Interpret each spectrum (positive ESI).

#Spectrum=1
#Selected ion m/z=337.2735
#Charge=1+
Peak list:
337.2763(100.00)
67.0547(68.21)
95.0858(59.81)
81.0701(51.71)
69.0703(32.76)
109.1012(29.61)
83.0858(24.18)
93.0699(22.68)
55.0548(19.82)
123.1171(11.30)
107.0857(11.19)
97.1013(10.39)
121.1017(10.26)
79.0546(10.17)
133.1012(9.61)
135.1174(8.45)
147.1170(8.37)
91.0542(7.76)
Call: No confident match or formula. Observed at 6.3 min.

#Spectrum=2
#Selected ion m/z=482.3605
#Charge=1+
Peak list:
104.1071(100.00) C5H14NO+
184.0736(18.58) C5H15NO4P+
86.0966(12.96) C5H12N+
482.3616(12.60) C24H53NO6P+ (precursor)
125.0000(6.73) C2H6O4P+
60.0813(4.43) C3H10N+
105.1104(3.07)
Call: C24H52NO6P, seen as [M+H]+: LPC O-16:0. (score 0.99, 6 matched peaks). Observed at 6.3 min.

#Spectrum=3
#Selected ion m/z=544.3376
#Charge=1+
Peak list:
104.1071(100.00) C5H14NO+
485.2645(42.46) C23H43NaO7P+
86.0966(18.66) C5H12N+
146.9820(17.58) C2H5NaO4P+
544.3398(8.98) C26H52NNaO7P+ (precursor)
184.0735(8.70)
339.2885(6.01)
486.2670(4.01)
105.1105(2.17)
Call: C26H52NO7P, seen as [M+Na]+: LPC 18:1. The chain is known only by its carbons and double bonds. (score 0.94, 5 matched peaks). Observed at 6.4 min.

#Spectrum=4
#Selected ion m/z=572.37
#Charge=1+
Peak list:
184.0736(100.00) C5H15NO4P+
104.1071(64.45) C5H14NO+
86.0966(24.19) C5H12N+
124.9999(5.55) C2H6O4P+
60.0813(3.62)
572.3707(3.50) C30H55NO7P+ (precursor)
185.0757(3.36)
105.0702(2.91)
139.9244(2.64)
94.0157(2.29)
465.3414(2.26)
152.0973(2.17)
157.0642(2.14)
Call: LPC 22:4, C30H54NO7P, [M+H]+; lysophosphatidylcholine by its class-specific fragments. Observed at 6.4 min.

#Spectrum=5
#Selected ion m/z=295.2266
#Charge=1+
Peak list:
295.2274(100.00) C18H31O3+ (precursor)
277.2161(79.00) C18H29O2+
81.0702(40.06) C6H9+
165.1272(40.04) C11H17O+
99.0805(35.52) C6H11O+
93.0700(31.23) C7H9+
151.1115(29.61) C10H15O+
71.0859(29.32) C5H11+
67.0546(29.00) C5H7+
95.0856(25.46) C7H11+
107.0858(22.60) C8H11+
95.0493(22.57) C6H7O+
85.1014(20.45) C6H13+
79.0544(19.38) C6H7+
109.1014(19.08) C8H13+
161.1335(18.37) C12H17+
121.1014(18.16) C9H13+
69.0701(17.91) C5H9+
Call: FA 18:3;O, C18H30O3, [M+H]+ (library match). Observed at 6.5 min.

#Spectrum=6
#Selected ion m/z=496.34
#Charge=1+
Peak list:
184.0737(100.00) C5H15NO4P+
104.1072(71.04) C5H14NO+
86.0967(16.72) C5H12N+
496.3412(10.75) C24H51NO7P+ (precursor)
125.0001(7.26) C2H6O4P+
60.0812(4.77) C3H10N+
478.3274(4.26)
155.0106(4.22) C3H8O5P+
98.9842(3.84)
Call: LPC 16:0, C24H50NO7P, [M+H]+; lysophosphatidylcholine by its class-specific fragments. Observed at 6.5 min.

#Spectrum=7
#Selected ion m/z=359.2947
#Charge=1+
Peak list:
359.2957(100.00) C24H39O2+ (precursor)
135.1170(90.72) C10H15+
95.0856(75.88) C7H11+
149.1329(73.34) C11H17+
81.0702(64.26) C6H9+
121.1015(58.89) C9H13+
109.1014(48.75) C8H13+
107.0856(45.19) C8H11+
163.1491(38.94) C12H19+
93.0700(31.15) C7H9+
195.1381(23.35) C12H19O2+
133.1013(23.16) C10H13+
67.0546(21.35) C5H7+
123.1168(17.82) C9H15+
249.1848(15.72) C16H25O2+
161.1329(15.33) C12H17+
181.1227(15.09) C11H17O2+
119.0860(14.71) C9H11+
Call: Level 2: Lithocholic acid | C24H40O3 | [M+H-H2O]+ | CC(CCC(=O)O)C1CCC2C3CCC4CC(O)CCC4(C)C3CCC12C. Observed at 6.6 min.

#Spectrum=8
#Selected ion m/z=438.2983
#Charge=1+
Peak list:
266.2844(100.00) C18H36N+
284.2948(44.19) C18H38NO+
420.2887(17.86) C21H43NO5P+
438.2982(15.86) C21H45NO6P+ (precursor)
84.0811(11.46) C5H10N+
267.2886(9.67)
364.2617(5.51) C18H39NO4P+
155.0111(4.64) C3H8O5P+
285.2989(4.06)
83.0856(3.45) C6H11+
69.0703(2.22)
95.0855(2.04) C7H11+
Call: [M+H]+ of LPE O-16:1, C21H44NO6P; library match, given at the level the spectrum supports. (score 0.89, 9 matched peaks). Observed at 6.7 min.

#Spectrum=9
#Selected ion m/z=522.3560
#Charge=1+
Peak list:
184.0736(100.00) C5H15NO4P+
104.1071(63.62) C5H14NO+
86.0966(18.23) C5H12N+
522.3558(10.01) C26H53NO7P+ (precursor)
124.9999(6.20) C2H6O4P+
60.0813(6.12) C3H10N+
504.3465(5.16) C26H51NO6P+
Call: Fragments are those of a lysophosphatidylcholine. Mass fits LPC 18:1, C26H52NO7P, as [M+H]+. Observed at 6.7 min.

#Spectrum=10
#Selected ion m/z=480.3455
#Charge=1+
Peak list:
104.1071(100.00) C5H14NO+
480.3456(94.04) C24H51NO6P+ (precursor)
86.0967(56.54) C5H12N+
184.0737(36.82) C5H15NO4P+
125.0000(24.84) C2H6O4P+
339.2912(19.03)
181.0265(17.72) C5H10O5P+
240.1006(13.50) C8H19NO5P+
126.0223(7.26)
60.0814(5.06) C3H10N+
155.0108(4.27)
462.2712(4.21)
287.0680(3.80)
470.5658(3.68)
276.9491(3.59)
80.0189(3.52)
57.0056(2.73)
Call: [M+H]+ of LPC O-16:1, C24H50NO6P; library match, given at the level the spectrum supports. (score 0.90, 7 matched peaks). Observed at 6.7 min.

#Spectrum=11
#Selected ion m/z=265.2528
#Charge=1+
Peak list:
265.2530(100.00) C18H33O+ (precursor)
95.0857(69.82) C7H11+
69.0705(58.98) C5H9+
81.0701(58.74) C6H9+
97.1012(55.32) C7H13+
247.2428(54.15) C18H31+
83.0858(47.27) C6H11+
109.1014(42.33) C8H13+
135.1172(33.13) C10H15+
57.0703(32.30) C4H9+
149.1328(32.18) C11H17+
121.1013(27.95) C9H13+
55.0547(26.76) C4H7+
67.0547(23.10) C5H7+
107.0856(21.86) C8H11+
93.0700(13.94) C7H9+
177.1640(12.65) C13H21+
111.1169(12.42) C8H15+
Call: FA 18:1, C18H34O2, [M+H-H2O]+ (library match). Observed at 6.8 min.

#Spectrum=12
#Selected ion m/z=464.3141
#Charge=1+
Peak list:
292.2997(100.00) C20H38N+
310.3101(61.87) C20H40NO+
464.3168(30.40) C23H47NO6P+ (precursor)
446.3011(27.20)
293.3036(12.29)
84.0809(11.74) C5H10N+
95.0854(11.27) C7H11+
81.0701(11.00) C6H9+
155.0116(7.50) C3H8O5P+
109.1014(5.22) C8H13+
390.2787(4.86) C20H41NO4P+
69.0703(4.45)
67.0544(4.38)
70.0655(3.88) C4H8N+
173.0219(3.55)
98.9842(3.49) H4O4P+
447.3065(3.48)
201.1664(2.89)
Call: C23H46NO6P, [M+H]+: LPE O-18:2 or an isomer (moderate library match). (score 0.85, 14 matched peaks). Observed at 6.8 min.

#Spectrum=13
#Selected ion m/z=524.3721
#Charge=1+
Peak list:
184.0737(100.00) C5H15NO4P+
104.1072(49.78) C5H14NO+
86.0967(16.41) C5H12N+
524.3712(4.80) C26H55NO7P+ (precursor)
506.3597(4.39) C26H53NO6P+
124.9999(3.27)
60.0813(2.49)
237.2185(2.46)
330.0332(2.42)
395.9618(2.33)
73.8775(2.00)
Call: LPC 18:0, C26H54NO7P, [M+H]+; lysophosphatidylcholine by its class-specific fragments. Observed at 7.2 min.

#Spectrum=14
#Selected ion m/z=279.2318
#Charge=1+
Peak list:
81.0701(100.00) C6H9+
95.0857(90.97) C7H11+
109.1014(80.03) C8H13+
67.0547(75.98) C5H7+
123.1170(49.27) C9H15+
279.2321(42.90) C18H31O2+ (precursor)
137.1327(12.66) C10H17+
93.0701(9.31) C7H9+
69.0702(8.97) C5H9+
83.0858(7.28) C6H11+
107.0857(6.93) C8H11+
121.1013(6.88) C9H13+
135.1168(6.74) C10H15+
261.2227(6.52) C18H29O+
133.1015(6.08) C10H13+
97.1012(5.58) C7H13+
223.1700(5.40) C14H23O2+
173.1326(4.83)
Call: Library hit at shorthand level: FA 18:3 | C18H30O2 | [M+H]+. Observed at 7.4 min.

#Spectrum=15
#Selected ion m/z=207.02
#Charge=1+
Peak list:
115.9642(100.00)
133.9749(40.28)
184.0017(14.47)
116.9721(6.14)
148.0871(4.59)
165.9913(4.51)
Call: No confident match or formula. Observed at 7.5 min.

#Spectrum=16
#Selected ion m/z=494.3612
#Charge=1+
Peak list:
322.3470(100.00) C22H44N+
340.3593(53.42) C22H46NO+
476.3521(23.66) C25H51NO5P+
494.3633(16.93) C25H53NO6P+ (precursor)
155.0106(8.65) C3H8O5P+
323.3524(8.47)
84.0809(6.82)
335.3374(6.05)
98.9847(5.84)
145.8465(4.79)
69.0702(4.78)
86.0968(4.05)
66.0062(3.58)
Call: C25H52NO6P, [M+H]+: LPE O-20:1 or an isomer (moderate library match). Double-bond position and branching are not determined. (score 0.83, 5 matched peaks). Observed at 7.6 min.

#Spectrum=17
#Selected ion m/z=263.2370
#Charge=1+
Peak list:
95.0857(100.00) C7H11+
81.0702(89.45) C6H9+
263.2373(82.81) C18H31O+ (precursor)
109.1014(59.62) C8H13+
67.0547(54.05) C5H7+
245.2268(46.36) C18H29+
133.1015(30.59) C10H13+
121.1013(28.81) C9H13+
107.0857(27.83) C8H11+
93.0702(25.98) C7H9+
123.1171(24.23) C9H15+
161.1326(24.22) C12H17+
119.0858(21.66) C9H11+
147.1171(20.47) C11H15+
57.0704(19.34) C4H9+
135.1170(18.20) C10H15+
69.0703(17.55) C5H9+
149.1329(16.30) C11H17+
Call: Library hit: 2,4,6-Tri-tert-butylphenol; C18H30O; [M+H]+; CC(C)(C)c1cc(C(C)(C)C)c(O)c(C(C)(C)C)c1. Observed at 7.9 min.

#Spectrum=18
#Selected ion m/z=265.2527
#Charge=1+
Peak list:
265.2527(100.00) C18H33O+ (precursor)
69.0703(37.92) C5H9+
247.2426(36.16) C18H31+
83.0858(35.45) C6H11+
97.1015(35.23) C7H13+
95.0856(31.64) C7H11+
109.1014(31.13) C8H13+
81.0701(26.10) C6H9+
135.1168(22.42) C10H15+
121.1014(20.74) C9H13+
111.1169(18.42) C8H15+
55.0548(14.71) C4H7+
149.1325(13.89) C11H17+
57.0705(13.48) C4H9+
123.1169(13.34) C9H15+
163.1485(10.99) C12H19+
67.0547(6.48) C5H7+
107.0857(5.76) C8H11+
Call: [M+H-H2O]+ of FA 18:1, C18H34O2; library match, given at the level the spectrum supports. Observed at 8.3 min.

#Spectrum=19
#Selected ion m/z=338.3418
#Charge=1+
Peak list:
338.3419(100.00) C22H44NO+ (precursor)
83.0857(73.14) C6H11+
97.1013(67.92) C7H13+
69.0703(63.04) C5H9+
57.0704(61.47) C4H9+
71.0861(49.39) C5H11+
95.0857(44.78) C7H11+
303.3047(40.14) C22H39+
81.0703(35.25) C6H9+
135.1170(33.57) C10H15+
111.1173(32.54) C8H15+
121.1013(28.32) C9H13+
114.0915(26.15) C6H12NO+
149.1329(24.66) C11H17+
100.0759(24.00) C5H10NO+
321.3156(23.12) C22H41O+
107.0856(22.16) C8H11+
109.1015(22.11) C8H13+
Call: [M+H]+ of FA 22:1 amide, C22H43NO; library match, given at the level the spectrum supports. Observed at 8.8 min.

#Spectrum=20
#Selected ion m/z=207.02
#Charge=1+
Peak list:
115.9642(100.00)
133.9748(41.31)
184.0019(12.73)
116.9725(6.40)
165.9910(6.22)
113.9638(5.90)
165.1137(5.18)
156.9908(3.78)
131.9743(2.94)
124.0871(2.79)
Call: Unknown. Observed at 9.1 min.

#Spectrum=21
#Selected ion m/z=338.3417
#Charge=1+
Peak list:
338.3421(100.00) C22H44NO+ (precursor)
83.0858(66.31) C6H11+
97.1013(61.08) C7H13+
69.0703(56.79) C5H9+
57.0705(39.38) C4H9+
95.0857(36.35) C7H11+
321.3156(34.38) C22H41O+
71.0860(34.06) C5H11+
81.0702(32.20) C6H9+
135.1170(31.18) C10H15+
111.1170(29.52) C8H15+
303.3050(26.22) C22H39+
149.1329(21.80) C11H17+
109.1014(21.29) C8H13+
121.1014(21.28) C9H13+
114.0915(19.12) C6H12NO+
55.0548(18.97) C4H7+
100.0758(18.54) C5H10NO+
Call: Lipid FA 22:1 amide (C22H43NO, [M+H]+), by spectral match. Observed at 9.3 min.

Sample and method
Organism or sample type: Mus musculus
MS platform: Q Exactive
Run details: material: caecum; extract: methanol-water (1:1); method: reverse phase C18, positive ESI, Q Exactive
Study: ABX 3D Mouse Plates 1-16
Repository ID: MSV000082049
